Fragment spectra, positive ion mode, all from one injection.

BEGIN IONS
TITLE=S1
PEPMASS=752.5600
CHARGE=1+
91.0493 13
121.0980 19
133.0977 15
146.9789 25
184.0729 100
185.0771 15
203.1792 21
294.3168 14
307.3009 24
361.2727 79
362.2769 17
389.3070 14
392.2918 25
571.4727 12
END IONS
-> Main product ions: 571.4727 C37H63O4+, 361.2727 C23H37O3+, 307.3009 C21H39O+, 294.3168 C20H40N+, 203.1792 C15H23+, 184.0729 C5H15NO4P+. Ion formula C43H79NO7P+; adduct and structure open. Class: Glycerophospholipids. Retention 657 s.

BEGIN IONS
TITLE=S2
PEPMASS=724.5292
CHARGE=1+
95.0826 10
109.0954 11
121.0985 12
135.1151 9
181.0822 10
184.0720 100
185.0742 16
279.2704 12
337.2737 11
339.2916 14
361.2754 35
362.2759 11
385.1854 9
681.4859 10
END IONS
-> Peaks explained: 681.4859 C39H70O7P+, 337.2737 C21H37O3+, 184.0720 C5H15NO4P+, 135.1151 C10H15+. Ion formula C41H75NO7P+; adduct and structure open. Class: Glycerophospholipids. Retention 688 s.

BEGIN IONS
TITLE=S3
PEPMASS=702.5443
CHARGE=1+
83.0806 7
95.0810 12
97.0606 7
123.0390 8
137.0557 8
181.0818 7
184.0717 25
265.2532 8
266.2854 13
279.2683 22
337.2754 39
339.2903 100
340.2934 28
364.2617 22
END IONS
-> Assigned ions: 339.2903 C21H39O3+, 279.2683 C19H35O+, 266.2854 C18H36N+, 184.0717 C5H15NO4P+. Ion formula C39H77NO7P+; adduct and structure open. Class: Glycerophospholipids. Retention 705 s.

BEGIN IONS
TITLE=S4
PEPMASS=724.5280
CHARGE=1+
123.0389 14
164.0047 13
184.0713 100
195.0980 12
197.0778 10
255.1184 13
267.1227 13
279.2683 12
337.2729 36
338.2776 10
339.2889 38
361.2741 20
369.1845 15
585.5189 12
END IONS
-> Best ion formula, uncertain: C41H75NO7P+. Class: Glycerophospholipids. Retention 720 s.

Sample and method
Organism: Homo sapiens
Instrument: maXis
Sample metadata: a blank or control run
Sample: extract: ethyl acetate and methanol; method: Bruker maXis Impact II, C18 reversed-phase LC-MS/MS; material: sputum; clinical group: cystic fibrosis
Study: Longitudinal CF Sputum Samples
Keywords: Cystic Fibrosis
